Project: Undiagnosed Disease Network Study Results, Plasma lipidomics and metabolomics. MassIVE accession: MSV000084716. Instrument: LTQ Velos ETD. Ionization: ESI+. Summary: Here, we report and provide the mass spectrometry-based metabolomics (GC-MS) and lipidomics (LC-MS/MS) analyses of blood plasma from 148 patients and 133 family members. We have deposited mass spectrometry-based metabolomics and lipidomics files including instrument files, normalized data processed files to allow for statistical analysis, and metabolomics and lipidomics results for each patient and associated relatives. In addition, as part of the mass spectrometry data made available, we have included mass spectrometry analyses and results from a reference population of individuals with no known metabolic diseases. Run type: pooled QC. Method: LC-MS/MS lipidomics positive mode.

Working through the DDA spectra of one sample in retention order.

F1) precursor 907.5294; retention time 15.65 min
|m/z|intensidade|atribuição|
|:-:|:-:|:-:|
|95.0853|14||
|119.0854|11||
|121.1009|10||
|203.0525|28||
|203.1792|17||
|265.0083|49|C6H11NaO8P+|
|265.2530|12||
|283.0187|1000|C6H13NaO9P+|
|286.9900|53||
|287.9944|11||
|339.2892|89|C21H39O3+|
|441.2370|28||
|463.2204|14||
|625.2769|11||
|625.5192|109|C41H69O4+|
|647.5005|166||
|665.5117|26||
|907.5233|23|precursor|
C47H81NaO13P+; most likely C47H81O13P as [M+Na]+. No structure assigned. Class: Glycerophospholipids. Confidence 0.98.

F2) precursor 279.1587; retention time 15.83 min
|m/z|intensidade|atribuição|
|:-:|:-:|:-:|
|91.1205|15||
|109.1003|15||
|112.9202|14||
|149.0233|1000|C8H5O3+|
|158.0663|17||
|163.0015|16||
|262.1807|29||
C16H23O4+; most likely C16H22O4 as [M+H]+. No structure assigned. Class: Benzene and substituted derivatives. Confidence 0.95.
Ranked candidates for C16H22O4 [M+H]+: Dibutyl phthalate, CCCCOC(=O)c1ccccc1C(=O)OCCCC 30%; Diisobutyl phthalate, CC(C)COC(=O)c1ccccc1C(=O)OCC(C)C 9%; Octyl hydrogen phthalate, CCCCCCCCOC(=O)c1ccccc1C(=O)O 5%; something else 56%

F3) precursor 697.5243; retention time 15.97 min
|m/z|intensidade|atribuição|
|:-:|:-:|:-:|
|146.9819|131|C2H5NaO4P+|
|474.4673|26||
|492.4784|28||
|514.4593|1000||
|638.4519|462|C34H66NNaO6P+|
|697.5261|35|precursor|
Lipid SM 32:1;O2 (C37H75N2O6P, [M+Na]+); chains and positions are not fixed. Confidence 0.97.

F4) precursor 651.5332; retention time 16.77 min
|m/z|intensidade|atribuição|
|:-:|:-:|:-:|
|91.0539|397|C7H7+|
|93.0695|288|C7H9+|
|95.0852|475|C7H11+|
|97.1010|161|C7H13+|
|105.0697|310|C8H9+|
|107.0854|133|C8H11+|
|109.1009|284|C8H13+|
|117.0698|279|C9H9+|
|119.0853|289|C9H11+|
|123.1167|149|C9H15+|
|129.0697|127|C10H9+|
|131.0855|403|C10H11+|
|133.1011|187|C10H13+|
|143.0855|127|C11H11+|
|145.1012|243|C11H13+|
|159.1168|188|C12H15+|
|341.3051|145|C21H41O3+|
|651.5347|1000|precursor|
C43H71O4+; most likely C43H72O5 as [M+H-H2O]+. No structure assigned. Class: Glycerolipids. Confidence 0.95.

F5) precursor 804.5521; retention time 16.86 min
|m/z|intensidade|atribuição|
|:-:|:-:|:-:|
|184.0733|609|C5H15NO4P+|
|576.3613|25||
|619.5813|25||
|620.5544|181||
|621.5355|86|C39H74O3P+|
|743.5891|114||
|744.5464|1000|C45H77O6P+•|
|745.5251|459||
|768.6187|14||
|785.7646|14||
|786.7460|16||
Fragments are those of a phosphatidylcholine. Mass fits PC 38:7, C46H78NO8P, as [M+H]+.

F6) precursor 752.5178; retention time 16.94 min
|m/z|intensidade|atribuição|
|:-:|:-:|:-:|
|95.0853|16||
|109.1009|12||
|146.9817|947|C2H5NaO4P+|
|184.0733|59||
|211.2053|21||
|263.2366|19||
|413.2056|22||
|450.2975|10||
|465.2375|65|C23H39NaO6P+|
|502.3284|14||
|547.4720|515|C35H63O4+|
|569.4532|1000||
|693.4464|289|C37H67NaO8P+|
|752.5185|95|precursor|
C40H76NNaO8P+; most likely C40H76NO8P as [M+Na]+. No structure assigned. Confidence 0.99.

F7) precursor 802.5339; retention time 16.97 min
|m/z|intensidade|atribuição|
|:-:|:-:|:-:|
|121.1010|10||
|146.9817|491|C2H5NaO4P+|
|184.0732|102||
|203.1792|14||
|237.2215|11||
|311.2578|84|C19H35O3+|
|439.2220|20||
|489.2366|46|C25H39NaO6P+|
|597.4875|157||
|619.4693|1000||
|743.4622|110|C41H69NaO8P+|
|802.5309|26|precursor|
C44H78NNaO8P+; most likely C44H78NO8P as [M+Na]+. No structure assigned. Confidence 0.98.

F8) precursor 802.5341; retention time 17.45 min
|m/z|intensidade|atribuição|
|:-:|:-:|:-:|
|146.9818|401|C2H5NaO4P+|
|184.0733|36||
|313.2737|63|C19H37O3+|
|441.2373|15||
|487.2219|46|C25H37NaO6P+|
|597.4882|153|C39H65O4+|
|619.4696|1000||
|743.4624|159|C41H69NaO8P+|
|802.5366|40|precursor|
C44H78NNaO8P+; most likely C44H78NO8P as [M+Na]+. No structure assigned. Class: Glycerophospholipids. Confidence 0.99.

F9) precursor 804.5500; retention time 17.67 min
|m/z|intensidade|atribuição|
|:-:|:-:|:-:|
|146.9818|469|C2H5NaO4P+|
|184.0733|37||
|465.2380|36||
|502.3288|15||
|524.3113|14||
|599.5038|253|C39H67O4+|
|620.4692|21||
|621.4849|1000||
|744.4624|11||
|745.4776|493|C41H71NaO8P+|
|804.5510|285|precursor|
C44H80NNaO8P+; most likely C44H80NO8P as [M+Na]+. No structure assigned. Confidence 0.94.

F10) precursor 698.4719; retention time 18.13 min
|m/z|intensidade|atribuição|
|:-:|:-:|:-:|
|95.0853|11||
|109.1009|18||
|120.9660|499||
|121.1005|11||
|145.9976|43|C2H6NNaO3P+|
|164.0083|957|C2H8NNaO4P+|
|191.1797|10||
|209.1901|29||
|253.2527|20||
|385.1748|82|C17H31NaO6P+|
|403.1859|15||
|429.2382|40||
|447.2482|31||
|535.4719|1000|C34H63O4+|
|557.4532|936|C34H62NaO4+|
|575.4648|41|C34H64NaO5+|
|655.4308|249|C34H65NaO8P+|
|698.4730|59|precursor|
C36H70NNaO8P+; most likely C36H70NO8P as [M+Na]+. No structure assigned. Confidence 0.99.

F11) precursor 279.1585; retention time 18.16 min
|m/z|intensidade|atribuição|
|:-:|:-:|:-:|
|115.9203|21||
|146.0177|19||
|149.0232|1000|C8H5O3+|
|236.1963|17||
|245.7595|17||
|257.2775|18||
|262.1799|34||
|273.9590|21||
C16H23O4+; most likely C16H22O4 as [M+H]+. No structure assigned. Confidence 0.95.
Ranked candidates for C16H22O4 [M+H]+: Diisobutyl phthalate, CC(C)COC(=O)c1ccccc1C(=O)OCC(C)C 29%; Dibutyl phthalate, CCCCOC(=O)c1ccccc1C(=O)OCCCC 7%; Octyl hydrogen phthalate, CCCCCCCCOC(=O)c1ccccc1C(=O)O 6%; something else 58%

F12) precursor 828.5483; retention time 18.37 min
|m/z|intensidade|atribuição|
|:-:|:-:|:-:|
|95.0853|12||
|146.9817|393|C2H5NaO4P+|
|184.0731|10||
|441.2374|25||
|513.2377|47|C27H39NaO6P+|
|623.5031|189||
|645.4844|1000||
|769.4777|119|C43H71NaO8P+|
|828.5530|17|precursor|
C46H80NNaO8P+; most likely C46H80NO8P as [M+Na]+. No structure assigned. Class: Glycerophospholipids. Confidence 0.98.

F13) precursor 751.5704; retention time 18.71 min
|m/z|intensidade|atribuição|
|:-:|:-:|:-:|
|146.9818|127|C2H5NaO4P+|
|528.5138|29||
|546.5247|23||
|568.5066|1000||
|692.4987|297|C38H72NNaO6P+|
|751.5721|20|precursor|
Lipid SM 36:2;O2 (C41H81N2O6P, [M+Na]+); chains and positions are not fixed. Confidence 0.99.

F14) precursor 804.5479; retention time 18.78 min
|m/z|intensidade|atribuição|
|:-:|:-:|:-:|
|146.9816|395|C2H5NaO4P+|
|184.0732|65||
|203.1792|11||
|313.2734|71|C19H37O3+|
|441.2366|16||
|489.2372|44|C25H39NaO6P+|
|599.5033|157|C39H67O4+|
|621.4843|1000||
|745.4772|172|C41H71NaO8P+|
|804.5494|41|precursor|
C44H80NNaO8P+; most likely C44H80NO8P as [M+Na]+. No structure assigned. Confidence 0.95.

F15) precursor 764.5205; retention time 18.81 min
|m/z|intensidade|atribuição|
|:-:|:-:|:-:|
|91.0538|119|C7H7+|
|93.0695|76|C7H9+|
|95.0852|157|C7H11+|
|105.0697|80|C8H9+|
|107.0853|50|C8H11+|
|109.1009|110|C8H13+|
|117.0697|91|C9H9+|
|119.0853|84|C9H11+|
|123.1167|51|C9H15+|
|131.0853|120|C10H11+|
|133.1011|56|C10H13+|
|145.1012|74|C11H13+|
|184.0732|107|C5H15NO4P+|
|239.2367|91|C16H31O+|
|313.2734|124|C19H37O3+|
|354.2790|71|C24H36NO+|
|385.2740|59|C25H37O3+|
|623.5026|1000|C41H67O4+|
Ion formula C43H75NO8P+; adduct and structure open. Class: Glycerophospholipids. Confidence 1.00.

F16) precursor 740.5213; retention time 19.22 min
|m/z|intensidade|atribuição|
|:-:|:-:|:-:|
|91.0538|91|C7H7+|
|93.0696|48|C7H9+|
|95.0852|149|C7H11+|
|105.0697|84|C8H9+|
|109.1009|95|C8H13+|
|119.0853|111|C9H11+|
|121.1011|55|C9H13+|
|123.1166|62|C9H15+|
|131.0853|52|C10H11+|
|133.1010|104|C10H13+|
|147.1167|60|C11H15+|
|184.0729|55|C5H15NO4P+|
|203.1791|168|C15H23+|
|239.2369|110|C16H31O+|
|313.2735|1000|C19H37O3+|
|330.2789|98|C22H36NO+|
|367.2841|77|C22H39O4+|
|599.5034|988|C39H67O4+|
Ion formula C41H75NO8P+; adduct and structure open. Confidence 1.00.

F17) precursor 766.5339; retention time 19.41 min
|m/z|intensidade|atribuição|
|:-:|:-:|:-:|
|91.0538|44|C7H7+|
|93.0695|40||
|95.0852|70|C7H11+|
|105.0697|36||
|109.1010|44|C8H13+|
|119.0854|58|C9H11+|
|121.1011|55|C9H13+|
|124.9996|28||
|131.0854|33||
|133.1011|44|C10H13+|
|135.1166|42|C10H15+|
|184.0732|1000|C5H15NO4P+|
|203.1794|69|C15H23+|
|265.2523|62|C18H33O+|
|330.2789|38||
|339.2891|408|C21H39O3+|
|393.2994|28||
|625.5189|732|C41H69O4+|
Ion formula C43H77NO8P+; adduct and structure open. Confidence 1.00.

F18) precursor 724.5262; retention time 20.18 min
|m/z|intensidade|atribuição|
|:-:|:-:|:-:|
|93.0696|78|C7H9+|
|95.0853|90|C7H11+|
|105.0698|91|C8H9+|
|107.0854|71|C8H11+|
|117.0698|57|C9H9+|
|119.0855|153|C9H11+|
|121.1012|96|C9H13+|
|129.0546|118|C6H9O3+|
|131.0856|73|C10H11+|
|133.1013|109|C10H13+|
|147.1169|59|C11H15+|
|157.1012|60|C12H13+|
|171.1168|52|C13H15+|
|203.1794|200|C15H23+|
|266.2842|228|C18H36N+|
|269.2265|88|C20H29+|
|361.2740|1000|C23H37O3+|
|364.2613|390|C18H39NO4P+|
Ion formula C41H75NO7P+; adduct and structure open. Confidence 1.00.

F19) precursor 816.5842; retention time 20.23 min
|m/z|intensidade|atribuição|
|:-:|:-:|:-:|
|95.0853|24||
|97.1008|122|C7H13+|
|109.1009|19||
|111.1167|70|C8H15+|
|121.1012|14||
|125.1322|17||
|146.9817|687|C2H5NaO4P+|
|184.0730|89||
|203.1785|11||
|307.2999|23||
|427.2573|14||
|611.5389|316||
|633.5214|1000||
|757.5139|961|C43H75NaO7P+|
|816.5862|61|precursor|
C46H84NNaO7P+; most likely C46H84NO7P as [M+Na]+. No structure assigned. Class: Glycerophospholipids. Confidence 0.95.

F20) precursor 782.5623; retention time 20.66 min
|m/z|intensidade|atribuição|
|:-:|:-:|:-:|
|95.0853|17||
|109.1008|13||
|124.9997|34||
|146.9818|895|C2H5NaO4P+|
|184.0732|1000||
|185.0768|14||
|239.2370|21||
|265.2529|24||
|441.2392|21||
|467.2534|54|C23H41NaO6P+|
|478.3280|13||
|577.5192|436|C37H69O4+|
|599.5011|631||
|723.4932|173|C39H73NaO8P+|
|782.5679|60|precursor|
Ion formula C42H82NNaO8P+; adduct and structure open. Confidence 0.97.

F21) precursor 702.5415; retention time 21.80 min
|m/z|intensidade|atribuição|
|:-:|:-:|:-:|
|95.0853|33||
|97.1010|25||
|109.1010|28||
|111.1167|13||
|121.1011|32||
|123.1168|16||
|135.1168|31||
|149.1326|23||
|247.2419|23||
|257.2475|12||
|265.2525|34||
|266.2841|78|C18H36N+|
|292.3001|17||
|311.2581|61|C19H35O3+|
|313.2737|226|C19H37O3+|
|339.2893|1000|C21H39O3+|
|364.2613|141|C18H39NO4P+|
|390.2773|31||
C39H77NO7P+; most likely C39H76NO7P as [M+H]+. No structure assigned. Confidence 0.99.

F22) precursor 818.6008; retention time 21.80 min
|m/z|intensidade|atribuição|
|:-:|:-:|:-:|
|146.9818|572|C2H5NaO4P+|
|184.0735|23||
|203.1787|10||
|429.2759|14||
|613.5554|269|C41H73O3+|
|635.5371|814||
|759.5303|1000|C43H77NaO7P+|
|818.6044|52|precursor|
C46H86NNaO7P+; most likely C46H86NO7P as [M+Na]+. No structure assigned. Confidence 0.99.

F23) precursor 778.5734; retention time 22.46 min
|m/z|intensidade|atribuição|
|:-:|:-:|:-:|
|91.0540|57|C7H7+|
|93.0697|61|C7H9+|
|95.0853|59|C7H11+|
|105.0698|62|C8H9+|
|107.0854|42|C8H11+|
|119.0855|56|C9H11+|
|120.9661|43||
|121.1012|45|C9H13+|
|131.0857|48|C10H11+|
|133.1013|49|C10H13+|
|146.9819|80||
|164.0084|48||
|184.0734|423|C5H15NO4P+|
|185.0769|74||
|294.3159|159|C20H40N+|
|387.2898|1000|C25H39O3+|
|392.2928|218||
|734.5174|41||
Ion formula C45H81NO7P+; adduct and structure open. Confidence 1.00.

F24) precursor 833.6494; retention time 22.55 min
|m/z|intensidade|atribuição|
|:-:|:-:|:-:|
|146.9818|101|C2H5NaO4P+|
|184.0733|138||
|185.0769|26||
|610.5927|31||
|628.6037|18||
|650.5848|1000||
|774.5768|258|C44H82NNaO6P+|
|833.6534|23|precursor|
C47H91N2NaO6P+; most likely C47H91N2O6P as [M+Na]+. No structure assigned. Confidence 0.97.

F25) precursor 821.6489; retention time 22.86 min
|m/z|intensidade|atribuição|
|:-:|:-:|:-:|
|146.9817|106|C2H5NaO4P+|
|598.5922|24||
|616.6029|23||
|638.5844|1000||
|762.5770|374|C43H82NNaO6P+|
|821.6505|34|precursor|
C46H91N2NaO6P+; most likely C46H91N2O6P as [M+Na]+. No structure assigned. Confidence 0.99.

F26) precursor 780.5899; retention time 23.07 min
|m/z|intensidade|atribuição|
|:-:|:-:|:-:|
|91.0539|92|C7H7+|
|93.0696|70|C7H9+|
|95.0852|89|C7H11+|
|107.0854|65|C8H11+|
|117.0698|53|C9H9+|
|119.0855|136|C9H11+|
|121.1011|77|C9H13+|
|129.0546|110|C6H9O3+|
|131.0854|74|C10H11+|
|133.1012|111|C10H13+|
|147.1168|61|C11H15+|
|157.1013|51|C12H13+|
|171.1169|57|C13H15+|
|203.1794|184|C15H23+|
|269.2263|88|C20H29+|
|322.3469|239|C22H44N+|
|361.2739|1000|C23H37O3+|
|420.3237|421|C22H47NO4P+|
Ion formula C45H83NO7P+; adduct and structure open. Confidence 1.00.

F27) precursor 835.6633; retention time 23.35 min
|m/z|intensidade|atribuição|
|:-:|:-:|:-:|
|146.9818|103|C2H5NaO4P+|
|612.6080|28||
|630.6191|21||
|652.6002|1000||
|776.5928|320|C44H84NNaO6P+|
|835.6657|23|precursor|
Lipid SM 42:2;O2 (C47H93N2O6P, [M+Na]+); chains and positions are not fixed. Confidence 0.95.

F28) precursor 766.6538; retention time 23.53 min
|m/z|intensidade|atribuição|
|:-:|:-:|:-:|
|236.2375|28||
|250.2531|12||
|252.2687|117|C17H34N+|
|264.2687|1000|C18H34N+|
|266.2842|12||
|282.2791|108|C18H36NO+|
|340.3575|25||
|574.5934|14||
|586.5928|19||
|588.6085|43|C40H78NO+|
|604.6032|27||
C46H88NO7+; most likely C46H89NO8 as [M+H-H2O]+. No structure assigned. Confidence 0.99.

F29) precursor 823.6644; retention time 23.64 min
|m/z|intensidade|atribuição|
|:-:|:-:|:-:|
|146.9818|112|C2H5NaO4P+|
|184.0732|11||
|600.6080|26||
|618.6179|22||
|640.6001|1000||
|764.5932|383|C43H84NNaO6P+|
|823.6672|31|precursor|
C46H93N2NaO6P+; most likely C46H93N2O6P as [M+Na]+. No structure assigned. Class: Sphingolipids. Confidence 0.92.
